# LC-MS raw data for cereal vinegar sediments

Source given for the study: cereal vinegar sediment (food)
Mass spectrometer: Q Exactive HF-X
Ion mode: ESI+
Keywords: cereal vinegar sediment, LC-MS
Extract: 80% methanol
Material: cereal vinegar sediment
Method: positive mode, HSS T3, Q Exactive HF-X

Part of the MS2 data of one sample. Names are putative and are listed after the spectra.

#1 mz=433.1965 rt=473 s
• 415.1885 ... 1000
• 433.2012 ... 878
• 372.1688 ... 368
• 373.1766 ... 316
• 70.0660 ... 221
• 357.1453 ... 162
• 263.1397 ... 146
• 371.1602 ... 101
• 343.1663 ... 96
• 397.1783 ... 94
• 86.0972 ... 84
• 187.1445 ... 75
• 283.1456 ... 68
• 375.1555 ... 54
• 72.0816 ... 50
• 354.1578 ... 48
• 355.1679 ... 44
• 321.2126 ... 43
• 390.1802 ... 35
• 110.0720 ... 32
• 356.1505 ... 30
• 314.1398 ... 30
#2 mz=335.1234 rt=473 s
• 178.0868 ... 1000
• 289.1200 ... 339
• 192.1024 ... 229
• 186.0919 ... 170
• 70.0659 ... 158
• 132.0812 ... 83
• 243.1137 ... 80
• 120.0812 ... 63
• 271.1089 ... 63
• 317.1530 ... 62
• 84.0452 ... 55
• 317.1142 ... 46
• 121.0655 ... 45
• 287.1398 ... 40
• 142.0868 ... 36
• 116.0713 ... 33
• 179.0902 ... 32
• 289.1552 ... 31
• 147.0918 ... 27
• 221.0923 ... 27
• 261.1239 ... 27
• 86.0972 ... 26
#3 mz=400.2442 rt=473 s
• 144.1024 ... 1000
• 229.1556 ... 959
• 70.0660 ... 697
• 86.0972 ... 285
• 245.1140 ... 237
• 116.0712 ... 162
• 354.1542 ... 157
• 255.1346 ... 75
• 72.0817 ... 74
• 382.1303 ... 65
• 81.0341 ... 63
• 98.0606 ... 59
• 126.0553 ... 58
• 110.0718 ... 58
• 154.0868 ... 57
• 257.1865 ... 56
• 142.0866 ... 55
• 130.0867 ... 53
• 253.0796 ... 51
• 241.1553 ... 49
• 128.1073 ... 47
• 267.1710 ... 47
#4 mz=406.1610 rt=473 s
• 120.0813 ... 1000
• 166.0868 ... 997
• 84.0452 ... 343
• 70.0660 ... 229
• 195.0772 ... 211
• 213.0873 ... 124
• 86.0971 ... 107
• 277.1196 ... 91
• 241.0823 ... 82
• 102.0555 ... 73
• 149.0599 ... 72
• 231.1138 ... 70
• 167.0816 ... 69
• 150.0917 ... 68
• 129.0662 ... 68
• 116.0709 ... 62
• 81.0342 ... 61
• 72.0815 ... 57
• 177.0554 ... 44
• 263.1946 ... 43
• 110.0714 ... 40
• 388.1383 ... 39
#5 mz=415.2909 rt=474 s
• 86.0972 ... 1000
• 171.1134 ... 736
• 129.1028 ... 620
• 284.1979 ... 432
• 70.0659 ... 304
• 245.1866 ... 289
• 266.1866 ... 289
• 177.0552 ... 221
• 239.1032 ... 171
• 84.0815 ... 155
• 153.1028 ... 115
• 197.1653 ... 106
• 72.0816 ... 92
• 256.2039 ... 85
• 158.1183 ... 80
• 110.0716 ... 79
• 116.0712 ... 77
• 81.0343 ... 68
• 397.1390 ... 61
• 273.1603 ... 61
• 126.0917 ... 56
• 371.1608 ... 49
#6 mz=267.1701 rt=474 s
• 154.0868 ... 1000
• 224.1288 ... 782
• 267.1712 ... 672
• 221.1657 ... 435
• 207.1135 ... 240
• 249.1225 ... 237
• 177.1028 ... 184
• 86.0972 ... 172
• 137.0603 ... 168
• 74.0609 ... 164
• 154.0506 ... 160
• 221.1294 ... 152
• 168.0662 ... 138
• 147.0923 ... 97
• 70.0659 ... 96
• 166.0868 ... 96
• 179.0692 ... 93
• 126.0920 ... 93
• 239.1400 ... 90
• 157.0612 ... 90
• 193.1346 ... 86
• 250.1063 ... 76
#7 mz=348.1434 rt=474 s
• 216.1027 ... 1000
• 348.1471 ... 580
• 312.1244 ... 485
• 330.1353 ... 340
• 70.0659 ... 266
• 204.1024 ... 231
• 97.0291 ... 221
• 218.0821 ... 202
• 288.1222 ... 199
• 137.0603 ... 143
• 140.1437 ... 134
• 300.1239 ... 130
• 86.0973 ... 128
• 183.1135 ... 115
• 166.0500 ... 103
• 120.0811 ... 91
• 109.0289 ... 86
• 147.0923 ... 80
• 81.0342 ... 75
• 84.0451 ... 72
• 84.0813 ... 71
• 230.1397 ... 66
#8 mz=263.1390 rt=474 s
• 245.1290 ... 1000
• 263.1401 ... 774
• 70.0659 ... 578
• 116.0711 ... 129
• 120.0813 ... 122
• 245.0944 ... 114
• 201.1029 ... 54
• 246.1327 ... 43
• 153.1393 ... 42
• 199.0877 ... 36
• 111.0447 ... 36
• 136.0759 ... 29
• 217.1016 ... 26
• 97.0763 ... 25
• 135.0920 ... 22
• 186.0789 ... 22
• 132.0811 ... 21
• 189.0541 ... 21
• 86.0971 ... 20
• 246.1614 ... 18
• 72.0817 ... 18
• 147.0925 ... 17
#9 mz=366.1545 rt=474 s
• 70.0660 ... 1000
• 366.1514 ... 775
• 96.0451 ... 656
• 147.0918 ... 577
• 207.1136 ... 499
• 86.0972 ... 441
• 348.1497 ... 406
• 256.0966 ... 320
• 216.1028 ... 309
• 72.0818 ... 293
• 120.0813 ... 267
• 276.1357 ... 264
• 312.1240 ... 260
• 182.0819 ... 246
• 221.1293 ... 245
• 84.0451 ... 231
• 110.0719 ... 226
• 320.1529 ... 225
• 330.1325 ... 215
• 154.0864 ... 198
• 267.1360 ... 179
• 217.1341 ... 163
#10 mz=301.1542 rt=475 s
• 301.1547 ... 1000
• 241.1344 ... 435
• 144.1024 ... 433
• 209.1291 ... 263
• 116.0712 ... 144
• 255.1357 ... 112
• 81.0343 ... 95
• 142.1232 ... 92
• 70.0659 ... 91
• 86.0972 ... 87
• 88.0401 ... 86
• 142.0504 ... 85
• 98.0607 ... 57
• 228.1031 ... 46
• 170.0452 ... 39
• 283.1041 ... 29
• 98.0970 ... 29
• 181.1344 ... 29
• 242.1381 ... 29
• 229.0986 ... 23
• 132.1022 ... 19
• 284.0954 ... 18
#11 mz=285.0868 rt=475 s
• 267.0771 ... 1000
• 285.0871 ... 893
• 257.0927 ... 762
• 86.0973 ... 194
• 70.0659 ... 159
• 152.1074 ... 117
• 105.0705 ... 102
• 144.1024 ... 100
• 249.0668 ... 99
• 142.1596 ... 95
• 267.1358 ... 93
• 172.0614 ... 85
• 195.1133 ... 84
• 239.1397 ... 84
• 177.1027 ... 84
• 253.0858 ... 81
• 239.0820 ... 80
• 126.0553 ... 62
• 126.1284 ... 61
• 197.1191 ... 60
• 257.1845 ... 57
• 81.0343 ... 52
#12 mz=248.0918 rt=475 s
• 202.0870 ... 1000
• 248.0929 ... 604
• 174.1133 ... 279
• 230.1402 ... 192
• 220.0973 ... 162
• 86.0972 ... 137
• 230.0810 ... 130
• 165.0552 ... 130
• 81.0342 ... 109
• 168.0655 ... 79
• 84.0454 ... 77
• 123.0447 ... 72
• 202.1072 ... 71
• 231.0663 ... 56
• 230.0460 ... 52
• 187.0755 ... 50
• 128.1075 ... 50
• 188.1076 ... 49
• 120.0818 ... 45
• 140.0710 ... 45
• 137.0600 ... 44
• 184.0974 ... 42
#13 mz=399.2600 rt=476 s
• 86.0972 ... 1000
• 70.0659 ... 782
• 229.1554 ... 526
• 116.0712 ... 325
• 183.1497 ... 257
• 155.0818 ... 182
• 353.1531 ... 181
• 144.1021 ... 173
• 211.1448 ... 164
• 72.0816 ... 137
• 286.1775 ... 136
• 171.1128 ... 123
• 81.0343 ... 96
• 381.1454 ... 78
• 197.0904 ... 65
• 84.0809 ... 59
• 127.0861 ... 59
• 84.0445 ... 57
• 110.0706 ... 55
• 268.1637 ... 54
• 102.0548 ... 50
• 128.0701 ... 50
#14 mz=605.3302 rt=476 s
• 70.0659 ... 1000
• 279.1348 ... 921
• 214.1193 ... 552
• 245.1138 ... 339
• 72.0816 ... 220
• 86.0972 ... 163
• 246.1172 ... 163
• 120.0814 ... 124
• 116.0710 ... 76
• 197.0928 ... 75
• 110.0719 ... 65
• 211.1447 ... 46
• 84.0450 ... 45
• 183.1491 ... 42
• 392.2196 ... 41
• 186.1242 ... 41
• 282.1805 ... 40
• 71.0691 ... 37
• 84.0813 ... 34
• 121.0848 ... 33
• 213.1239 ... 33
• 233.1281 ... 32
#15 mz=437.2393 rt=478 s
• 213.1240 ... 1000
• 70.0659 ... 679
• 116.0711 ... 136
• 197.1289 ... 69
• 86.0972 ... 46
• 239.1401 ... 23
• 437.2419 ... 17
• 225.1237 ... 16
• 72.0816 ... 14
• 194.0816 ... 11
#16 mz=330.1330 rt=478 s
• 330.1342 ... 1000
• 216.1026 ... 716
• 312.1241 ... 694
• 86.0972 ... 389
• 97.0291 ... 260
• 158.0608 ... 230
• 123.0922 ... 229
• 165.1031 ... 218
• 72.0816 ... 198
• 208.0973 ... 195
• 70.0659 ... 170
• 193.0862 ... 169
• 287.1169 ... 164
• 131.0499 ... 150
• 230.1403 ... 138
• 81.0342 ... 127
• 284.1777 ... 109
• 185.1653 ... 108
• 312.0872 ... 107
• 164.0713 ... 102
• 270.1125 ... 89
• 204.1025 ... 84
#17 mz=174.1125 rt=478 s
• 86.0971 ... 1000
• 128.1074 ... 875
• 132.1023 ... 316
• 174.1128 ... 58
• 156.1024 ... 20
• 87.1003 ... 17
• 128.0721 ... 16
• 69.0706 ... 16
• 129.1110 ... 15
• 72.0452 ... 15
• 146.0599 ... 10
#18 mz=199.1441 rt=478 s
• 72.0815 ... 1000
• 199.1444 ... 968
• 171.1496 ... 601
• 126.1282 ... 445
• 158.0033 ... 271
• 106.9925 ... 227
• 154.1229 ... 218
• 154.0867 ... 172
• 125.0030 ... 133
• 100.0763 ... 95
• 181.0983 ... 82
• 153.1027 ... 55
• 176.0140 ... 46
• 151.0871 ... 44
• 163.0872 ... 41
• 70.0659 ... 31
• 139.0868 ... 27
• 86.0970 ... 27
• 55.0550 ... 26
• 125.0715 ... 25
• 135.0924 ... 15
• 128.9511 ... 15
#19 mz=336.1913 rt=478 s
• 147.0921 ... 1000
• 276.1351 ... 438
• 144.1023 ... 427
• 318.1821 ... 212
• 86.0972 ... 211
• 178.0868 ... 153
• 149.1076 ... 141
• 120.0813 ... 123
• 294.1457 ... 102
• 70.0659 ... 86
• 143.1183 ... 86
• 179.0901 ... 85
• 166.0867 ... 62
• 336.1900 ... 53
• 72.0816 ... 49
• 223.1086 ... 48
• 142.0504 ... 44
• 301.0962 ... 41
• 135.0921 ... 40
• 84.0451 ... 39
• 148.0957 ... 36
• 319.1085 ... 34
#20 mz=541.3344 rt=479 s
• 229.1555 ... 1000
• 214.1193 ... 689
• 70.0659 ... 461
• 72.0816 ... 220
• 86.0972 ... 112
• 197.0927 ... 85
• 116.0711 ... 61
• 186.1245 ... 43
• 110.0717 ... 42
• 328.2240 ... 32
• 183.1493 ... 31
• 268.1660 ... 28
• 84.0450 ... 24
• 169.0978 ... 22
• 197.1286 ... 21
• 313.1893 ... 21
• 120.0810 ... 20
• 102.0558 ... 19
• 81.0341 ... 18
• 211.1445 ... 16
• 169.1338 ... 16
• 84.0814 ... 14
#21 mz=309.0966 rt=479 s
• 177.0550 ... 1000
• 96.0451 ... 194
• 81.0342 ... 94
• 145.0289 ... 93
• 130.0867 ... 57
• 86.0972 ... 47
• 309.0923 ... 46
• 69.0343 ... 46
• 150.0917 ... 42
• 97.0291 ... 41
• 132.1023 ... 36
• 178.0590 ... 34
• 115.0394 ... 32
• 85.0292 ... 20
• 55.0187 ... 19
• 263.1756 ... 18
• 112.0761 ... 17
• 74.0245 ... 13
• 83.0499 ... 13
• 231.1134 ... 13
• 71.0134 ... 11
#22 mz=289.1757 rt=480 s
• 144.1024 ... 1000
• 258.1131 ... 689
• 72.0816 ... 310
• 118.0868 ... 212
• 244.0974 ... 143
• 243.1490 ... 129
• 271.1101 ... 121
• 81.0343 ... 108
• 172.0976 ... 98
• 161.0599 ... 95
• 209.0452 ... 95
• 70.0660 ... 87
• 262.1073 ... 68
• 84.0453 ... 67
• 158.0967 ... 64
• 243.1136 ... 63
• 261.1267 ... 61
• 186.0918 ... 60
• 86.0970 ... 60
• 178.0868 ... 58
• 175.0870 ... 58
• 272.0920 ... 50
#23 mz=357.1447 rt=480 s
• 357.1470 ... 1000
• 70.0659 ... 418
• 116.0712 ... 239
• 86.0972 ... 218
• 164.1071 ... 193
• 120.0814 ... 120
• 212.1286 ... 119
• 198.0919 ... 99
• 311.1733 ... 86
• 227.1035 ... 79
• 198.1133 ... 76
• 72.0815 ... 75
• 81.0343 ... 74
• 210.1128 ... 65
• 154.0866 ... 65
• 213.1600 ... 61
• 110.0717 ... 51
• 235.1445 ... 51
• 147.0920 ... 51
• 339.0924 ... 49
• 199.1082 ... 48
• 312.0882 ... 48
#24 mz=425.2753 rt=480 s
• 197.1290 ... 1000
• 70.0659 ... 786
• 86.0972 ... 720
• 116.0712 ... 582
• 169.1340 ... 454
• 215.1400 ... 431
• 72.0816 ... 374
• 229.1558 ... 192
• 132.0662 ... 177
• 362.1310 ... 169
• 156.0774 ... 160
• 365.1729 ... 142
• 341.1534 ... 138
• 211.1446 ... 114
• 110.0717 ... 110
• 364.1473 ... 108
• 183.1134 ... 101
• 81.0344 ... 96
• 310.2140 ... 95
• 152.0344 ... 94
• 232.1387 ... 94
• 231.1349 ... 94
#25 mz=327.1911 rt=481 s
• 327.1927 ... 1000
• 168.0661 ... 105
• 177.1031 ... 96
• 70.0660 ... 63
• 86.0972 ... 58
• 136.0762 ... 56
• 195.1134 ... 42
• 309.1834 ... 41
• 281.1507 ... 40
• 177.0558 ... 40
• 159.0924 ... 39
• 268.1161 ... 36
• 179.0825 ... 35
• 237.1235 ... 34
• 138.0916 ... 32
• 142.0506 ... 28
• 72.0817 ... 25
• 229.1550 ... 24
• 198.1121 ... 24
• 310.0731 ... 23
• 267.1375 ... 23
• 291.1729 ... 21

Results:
1 (433.1965): Tentative composition C22H29N2O7+.
Peaks:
- 433.2012 C22H29N2O7+ (precursor)
- 415.1885 C22H27N2O6+ (loss of H2O)
- 397.1783 C22H25N2O5+ (loss of 2 H2O)
- 375.1555 C19H23N2O6+ (loss of C3H6O)
- 373.1766 C20H25N2O5+ (loss of C2H4O2)
- 372.1688 C20H24N2O5+•
- 357.1453 C19H21N2O5+ (loss of C3H8O2)
- 355.1679 C20H23N2O4+ (loss of C2H6O3)
- 343.1663 C19H23N2O4+ (loss of C3H6O3)
- 283.1456 C17H19N2O2+ (loss of C5H10O5)
- 263.1397 C14H19N2O3+ (loss of C8H10O4)
- 187.1445 C9H19N2O2+
- 86.0972 C5H12N+
- 72.0816 C4H10N+
- 70.0660 C4H8N+
2 (335.1234): C16H19N2O6+; most likely C16H18N2O6 as [M+H]+. No structure assigned.
Peaks:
- 317.1142 C16H17N2O5+ (loss of H2O)
- 289.1200 C15H17N2O4+ (loss of CH2O2)
- 271.1089 C15H15N2O3+ (loss of CH2O2 + H2O)
- 243.1137 C14H15N2O2+ (loss of C2H4O4)
- 192.1024 C11H14NO2+ (loss of C5H5NO4)
- 186.0919 C12H12NO+ (loss of C4H7NO5)
- 178.0868 C10H12NO2+ (loss of C6H7NO4)
- 132.0812 C9H10N+
- 121.0655 C8H9O+
- 120.0812 C8H10N+
- 84.0452 C4H6NO+
- 70.0659 C4H8N+
3 (400.2442): C19H34N3O6+; most likely C19H33N3O6 as [M+H]+. No structure assigned.
Peaks:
- 267.1710 C14H23N2O3+ (loss of C5H11NO3)
- 257.1865 C13H25N2O3+ (loss of C6H9NO3)
- 255.1346 C12H19N2O4+ (loss of C7H15NO2)
- 245.1140 C10H17N2O5+ (loss of C9H17NO)
- 241.1553 C12H21N2O3+ (loss of C7H13NO3)
- 229.1556 C11H21N2O3+ (loss of C8H13NO3)
- 154.0868 C8H12NO2+
- 144.1024 C7H14NO2+
- 142.0866 C7H12NO2+
- 130.0867 C6H12NO2+
- 128.1073 C7H14NO+
- 126.0553 C6H8NO2+
- 116.0712 C5H10NO2+
- 110.0718 C5H8N3+
- 98.0606 C5H8NO+
- 86.0972 C5H12N+
- 81.0341 C5H5O+
- 72.0817 C4H10N+
- 70.0660 C4H8N+
4 (406.1610): Ion formula C19H24N3O7+; adduct and structure open.
Peaks:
- 277.1196 C14H17N2O4+ (loss of C5H7NO3)
- 241.0823 C10H13N2O5+ (loss of C9H11NO2)
- 231.1138 C13H15N2O2+ (loss of C6H9NO5)
- 213.0873 C9H13N2O4+ (loss of C10H11NO3)
- 195.0772 C9H11N2O3+
- 177.0554 C10H9O3+
- 167.0816 C8H11N2O2+
- 166.0868 C9H12NO2+
- 150.0917 C9H12NO+
- 149.0599 C9H9O2+
- 129.0662 C5H9N2O2+
- 120.0813 C8H10N+
- 116.0709 C5H10NO2+
- 102.0555 C4H8NO2+
- 86.0971 C5H12N+
- 84.0452 C4H6NO+
- 81.0342 C5H5O+
- 72.0815 C4H10N+
- 70.0660 C4H8N+
5 (415.2909): C20H39N4O5+; most likely C20H38N4O5 as [M+H]+. No structure assigned.
Peaks:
- 284.1979 C14H26N3O3+ (loss of C6H13NO2)
- 266.1866 C14H24N3O2+ (loss of C6H15NO3)
- 256.2039 C13H26N3O2+ (loss of C7H13NO3)
- 245.1866 C12H25N2O3+ (loss of C8H14N2O2)
- 197.1653 C11H21N2O+
- 177.0552 C10H9O3+
- 171.1134 C8H15N2O2+
- 158.1183 C8H16NO2+
- 153.1028 C8H13N2O+
- 129.1028 C6H13N2O+
- 126.0917 C7H12NO+
- 116.0712 C5H10NO2+
- 110.0716 C5H8N3+
- 86.0972 C5H12N+
- 84.0815 C5H10N+
- 81.0343 C5H5O+
- 72.0816 C4H10N+
- 70.0659 C4H8N+
6 (267.1701): Ion formula C14H23N2O3+; adduct and structure open.
Peaks:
- 267.1712 C14H23N2O3+ (precursor)
- 239.1400 C12H19N2O3+ (loss of C2H4)
- 224.1288 C12H18NO3+ (loss of C2H5N)
- 221.1657 C13H21N2O+ (loss of CH2O2)
- 221.1294 C12H17N2O2+ (loss of C2H6O)
- 207.1135 C11H15N2O2+ (loss of C3H8O)
- 193.1346 C11H17N2O+ (loss of C3H6O2)
- 177.1028 C10H13N2O+ (loss of C4H10O2)
- 168.0662 C8H10NO3+ (loss of C6H13N)
- 166.0868 C9H12NO2+ (loss of C5H11NO)
- 157.0612 C6H9N2O3+ (loss of C8H14)
- 154.0868 C8H12NO2+ (loss of C6H11NO)
- 154.0506 C7H8NO3+ (loss of C7H15N)
- 147.0923 C9H11N2+ (loss of C5H12O3)
- 137.0603 C8H9O2+ (loss of C6H14N2O)
- 126.0920 C7H12NO+ (loss of C7H11NO2)
- 86.0972 C5H12N+ (loss of C9H11NO3)
- 74.0609 C3H8NO+ (loss of C11H15NO2)
- 70.0659 C4H8N+ (loss of C10H15NO3)
7 (348.1434): Ion formula C18H22NO6+; adduct and structure open.
Peaks:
- 348.1471 C18H22NO6+ (precursor)
- 330.1353 C18H20NO5+ (loss of H2O)
- 312.1244 C18H18NO4+ (loss of 2 H2O)
- 300.1239 C17H18NO4+ (loss of CH4O2)
- 218.0821 C12H12NO3+ (loss of C6H10O3)
- 216.1027 C13H14NO2+ (loss of C5H8O4)
- 204.1024 C12H14NO2+ (loss of C6H8O4)
- 166.0500 C8H8NO3+ (loss of C10H14O3)
- 137.0603 C8H9O2+
- 120.0811 C8H10N+
- 109.0289 C6H5O2+
- 97.0291 C5H5O2+
- 86.0973 C5H12N+
- 84.0813 C5H10N+
- 84.0451 C4H6NO+
- 81.0342 C5H5O+
- 70.0659 C4H8N+
8 (263.1390): Ion formula C14H19N2O3+; adduct and structure open.
Peaks:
- 263.1401 C14H19N2O3+ (precursor)
- 245.1290 C14H17N2O2+ (loss of H2O)
- 201.1029 C12H13N2O+ (loss of C2H6O2)
- 120.0813 C8H10N+ (loss of C6H9NO3)
- 116.0711 C5H10NO2+ (loss of C9H9NO)
- 70.0659 C4H8N+ (loss of C10H11NO3)
9 (366.1545): Ion formula C18H24NO7+; adduct and structure open. Another ion of the same compound would help confirm this.
Peaks:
- 312.1240 C18H18NO4+ (loss of 3 H2O)
- 216.1028 C13H14NO2+ (loss of C5H10O5)
- 182.0819 C9H12NO3+ (loss of C9H12O4)
- 154.0864 C8H12NO2+
- 120.0813 C8H10N+
- 96.0451 C5H6NO+
- 86.0972 C5H12N+
- 84.0451 C4H6NO+
- 72.0818 C4H10N+
- 70.0660 C4H8N+
10 (301.1542): Tentative composition C17H21N2O3+. Another ion of the same compound would help confirm this.
Peaks:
- 301.1547 C17H21N2O3+ (precursor)
- 241.1344 C15H17N2O+ (loss of C2H4O2)
- 229.0986 C13H13N2O2+ (loss of C4H8O)
- 228.1031 C14H14NO2+ (loss of C3H7NO)
- 209.1291 C11H17N2O2+ (loss of C6H4O)
- 181.1344 C10H17N2O+ (loss of C7H4O2)
- 144.1024 C7H14NO2+ (loss of C10H7NO)
- 142.1232 C8H16NO+ (loss of C9H5NO2)
- 142.0504 C6H8NO3+ (loss of C11H13N)
- 132.1022 C6H14NO2+ (loss of C11H7NO)
- 116.0712 C5H10NO2+ (loss of C12H11NO)
- 98.0970 C6H12N+
- 98.0607 C5H8NO+
- 88.0401 C3H6NO2+
- 86.0972 C5H12N+
- 81.0343 C5H5O+
- 70.0659 C4H8N+
11 (285.0868): Tentative composition C15H13N2O4+.
Peaks:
- 285.0871 C15H13N2O4+ (precursor)
- 267.0771 C15H11N2O3+ (loss of H2O)
- 257.0927 C14H13N2O3+ (loss of CO)
- 249.0668 C15H9N2O2+ (loss of 2 H2O)
- 239.0820 C14H11N2O2+ (loss of CH2O2)
- 126.0553 C6H8NO2+ (loss of C9H5NO2)
- 105.0705 C8H9+ (loss of C7H4N2O4)
- 81.0343 C5H5O+
12 (248.0918): Ion formula C13H14NO4+; adduct and structure open.
Peaks:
- 248.0929 C13H14NO4+ (precursor)
- 231.0663 C13H11O4+ (loss of NH3)
- 220.0973 C12H14NO3+ (loss of CO)
- 202.0870 C12H12NO2+ (loss of CH2O2)
- 187.0755 C12H11O2+ (loss of CH3NO2)
- 168.0655 C8H10NO3+ (loss of C5H4O)
- 165.0552 C9H9O3+ (loss of C4H5NO)
- 140.0710 C7H10NO2+ (loss of C6H4O2)
- 137.0600 C8H9O2+ (loss of C5H5NO2)
- 123.0447 C7H7O2+ (loss of C6H7NO2)
- 120.0818 C8H10N+ (loss of C5H4O4)
- 84.0454 C4H6NO+ (loss of C9H8O3)
- 81.0342 C5H5O+ (loss of C8H9NO3)
13 (399.2600): C19H35N4O5+; most likely C19H34N4O5 as [M+H]+. No structure assigned.
Peaks:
- 286.1775 C13H24N3O4+ (loss of C6H11NO)
- 229.1554 C11H21N2O3+ (loss of C8H14N2O2)
- 211.1448 C11H19N2O2+ (loss of C8H16N2O3)
- 183.1497 C10H19N2O+
- 171.1128 C8H15N2O2+
- 155.0818 C7H11N2O2+
- 144.1021 C7H14NO2+
- 116.0712 C5H10NO2+
- 102.0548 C4H8NO2+
- 86.0972 C5H12N+
- 84.0809 C5H10N+
- 84.0445 C4H6NO+
- 81.0343 C5H5O+
- 72.0816 C4H10N+
- 70.0659 C4H8N+
Possible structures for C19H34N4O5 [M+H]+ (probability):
- CCC(C)C(NC(=O)CN)C(=O)NC(C(=O)N1CCCC1C(=O)O)C(C)CC (in silico) 0.07
- CCC(C)C(NC(=O)CN)C(=O)NC(CC(C)C)C(=O)N1CCCC1C(=O)O (in silico) 0.06
- something else 0.87
14 (605.3302): C29H45N6O8+; most likely C29H44N6O8 as [M+H]+. No structure assigned.
Peaks:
- 392.2196 C20H30N3O5+
- 279.1348 C14H19N2O4+
- 245.1138 C10H17N2O5+
- 214.1193 C9H16N3O3+
- 211.1447 C11H19N2O2+
- 197.0928 C9H13N2O3+
- 186.1242 C8H16N3O2+
- 183.1491 C10H19N2O+
- 120.0814 C8H10N+
- 116.0710 C5H10NO2+
- 110.0719 C5H8N3+
- 86.0972 C5H12N+
- 84.0450 C4H6NO+
- 72.0816 C4H10N+
- 70.0659 C4H8N+
15 (437.2393): C21H33N4O6+; most likely C21H32N4O6 as [M+H]+. No structure assigned.
Peaks:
- 437.2419 C21H33N4O6+ (precursor)
- 213.1240 C10H17N2O3+
- 197.1289 C10H17N2O2+
- 116.0711 C5H10NO2+
- 86.0972 C5H12N+
- 70.0659 C4H8N+
Possible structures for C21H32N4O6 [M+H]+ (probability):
- CCC(C)C(NC(=O)C1CCC(=O)N1)C(=O)N1CCCC1C(=O)N1CCCC1C(=O)O (in silico) 0.07
- CC(C)CC(NC(=O)C1CCC(=O)N1)C(=O)N1CCCC1C(=O)N1CCCC1C(=O)O (in silico) 0.04
- something else 0.89
16 (330.1330): Tentative composition C18H20NO5+.
Peaks:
- 330.1342 C18H20NO5+ (precursor)
- 312.1241 C18H18NO4+ (loss of H2O)
- 287.1169 C16H17NO4+•
- 216.1026 C13H14NO2+ (loss of C5H6O3)
- 208.0973 C11H14NO3+ (loss of C7H6O2)
- 204.1025 C12H14NO2+ (loss of C6H6O3)
- 193.0862 C11H13O3+ (loss of C7H7NO2)
- 164.0713 C9H10NO2+ (loss of C9H10O3)
- 158.0608 C10H8NO+ (loss of C8H12O4)
- 131.0499 C9H7O+ (loss of C9H13NO4)
- 97.0291 C5H5O2+
- 86.0972 C5H12N+
- 81.0342 C5H5O+
- 72.0816 C4H10N+
- 70.0659 C4H8N+
17 (174.1125): Ion formula C8H16NO3+; adduct and structure open.
Peaks:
- 174.1128 C8H16NO3+ (precursor)
- 132.1023 C6H14NO2+ (loss of C2H2O)
- 128.1074 C7H14NO+ (loss of CH2O2)
- 86.0971 C5H12N+ (loss of C3H4O3)
18 (199.1441): Ion formula C10H19N2O2+; adduct and structure open.
Peaks:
- 199.1444 C10H19N2O2+ (precursor)
- 171.1496 C9H19N2O+ (loss of CO)
- 154.1229 C9H16NO+ (loss of CH3NO)
- 154.0867 C8H12NO2+ (loss of C2H7N)
- 153.1027 C8H13N2O+ (loss of C2H6O)
- 151.0871 C8H11N2O+ (loss of C2H8O)
- 126.1282 C8H16N+ (loss of C2H3NO2)
- 100.0763 C5H10NO+ (loss of C5H9NO)
- 72.0815 C4H10N+ (loss of C6H9NO2)
19 (336.1913): C17H26N3O4+; most likely C17H25N3O4 as [M+H]+. No structure assigned.
Peaks:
- 336.1900 C17H26N3O4+ (precursor)
- 318.1821 C17H24N3O3+ (loss of H2O)
- 294.1457 C14H20N3O4+ (loss of C3H6)
- 276.1351 C14H18N3O3+ (loss of C3H8O)
- 223.1086 C11H15N2O3+ (loss of C6H11NO)
- 178.0868 C10H12NO2+ (loss of C7H14N2O2)
- 166.0867 C9H12NO2+ (loss of C8H14N2O2)
- 149.1076 C9H13N2+ (loss of C8H13NO4)
- 147.0921 C9H11N2+ (loss of C8H15NO4)
- 144.1023 C7H14NO2+ (loss of C10H12N2O2)
- 143.1183 C7H15N2O+ (loss of C10H11NO3)
- 142.0504 C6H8NO3+ (loss of C11H18N2O)
- 120.0813 C8H10N+
- 86.0972 C5H12N+
- 72.0816 C4H10N+
- 70.0659 C4H8N+
20 (541.3344): C25H45N6O7+; most likely C25H44N6O7 as [M+H]+. No structure assigned.
Peaks:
- 229.1555 C11H21N2O3+
- 214.1193 C9H16N3O3+
- 197.0927 C9H13N2O3+
- 186.1245 C8H16N3O2+
- 116.0711 C5H10NO2+
- 110.0717 C5H8N3+
- 86.0972 C5H12N+
- 72.0816 C4H10N+
- 70.0659 C4H8N+
21 (309.0966): Ion formula C15H17O7+; adduct and structure open.
Peaks:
- 177.0550 C10H9O3+ (loss of C5H8O4)
- 145.0289 C9H5O2+ (loss of C6H12O5)
- 97.0291 C5H5O2+
- 81.0342 C5H5O+
- 69.0343 C4H5O+
22 (289.1757): C13H25N2O5+; most likely C13H24N2O5 as [M+H]+. No structure assigned. Likely class: Carboxylic acids and derivatives.
Peaks:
- 186.0918 C12H12NO+ (loss of CH13NO4)
- 178.0868 C10H12NO2+ (loss of C3H13NO3)
- 175.0870 C10H11N2O+ (loss of C3H14O4)
- 172.0976 C8H14NO3+ (loss of C5H11NO2)
- 161.0599 C10H9O2+ (loss of C3H16N2O3)
- 158.0967 C11H12N+ (loss of C2H13NO5)
- 144.1024 C7H14NO2+ (loss of C6H11NO3)
- 118.0868 C5H12NO2+ (loss of C8H13NO3)
- 86.0970 C5H12N+
- 84.0453 C4H6NO+
- 81.0343 C5H5O+
- 72.0816 C4H10N+
- 70.0660 C4H8N+
23 (357.1447): Tentative composition C19H21N2O5+.
Peaks:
- 357.1470 C19H21N2O5+ (precursor)
- 312.0882 C17H14NO5+ (loss of C2H7N)
- 227.1035 C10H15N2O4+ (loss of C9H6O)
- 210.1128 C11H16NO3+ (loss of C8H5NO2)
- 199.1082 C9H15N2O3+ (loss of C10H6O2)
- 198.1133 C10H16NO3+ (loss of C9H5NO2)
- 198.0919 C13H12NO+ (loss of C6H9NO4)
- 164.1071 C10H14NO+ (loss of C9H7NO4)
- 154.0866 C8H12NO2+
- 147.0920 C9H11N2+
- 120.0814 C8H10N+
- 116.0712 C5H10NO2+
- 86.0972 C5H12N+
- 81.0343 C5H5O+
- 72.0815 C4H10N+
- 70.0659 C4H8N+
24 (425.2753): C21H37N4O5+; most likely C21H36N4O5 as [M+H]+. No structure assigned.
Peaks:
- 310.2140 C16H28N3O3+ (loss of C5H9NO2)
- 231.1349 C10H19N2O4+ (loss of C11H18N2O)
- 229.1558 C11H21N2O3+ (loss of C10H16N2O2)
- 215.1400 C10H19N2O3+
- 211.1446 C11H19N2O2+
- 197.1290 C10H17N2O2+
- 183.1134 C9H15N2O2+
- 169.1340 C9H17N2O+
- 156.0774 C6H10N3O2+
- 152.0344 C7H6NO3+
- 132.0662 C5H10NO3+
- 116.0712 C5H10NO2+
- 110.0717 C5H8N3+
- 86.0972 C5H12N+
- 81.0344 C5H5O+
- 72.0816 C4H10N+
- 70.0659 C4H8N+
25 (327.1911): Tentative composition C16H27N2O5+.
Peaks:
- 327.1927 C16H27N2O5+ (precursor)
- 281.1507 C14H21N2O4+ (loss of C2H6O)
- 237.1235 C12H17N2O3+ (loss of C4H10O2)
- 229.1550 C11H21N2O3+ (loss of C5H6O2)
- 195.1134 C10H15N2O2+ (loss of C6H12O3)
- 179.0825 C9H11N2O2+ (loss of C7H16O3)
- 177.1031 C10H13N2O+ (loss of C6H14O4)
- 177.0558 C10H9O3+ (loss of C6H18N2O2)
- 168.0661 C8H10NO3+ (loss of C8H17NO2)
- 159.0924 C10H11N2+ (loss of C6H16O5)
- 142.0506 C6H8NO3+ (loss of C10H19NO2)
- 138.0916 C8H12NO+ (loss of C8H15NO4)
- 136.0762 C8H10NO+ (loss of C8H17NO4)
- 86.0972 C5H12N+
- 72.0817 C4H10N+
- 70.0660 C4H8N+
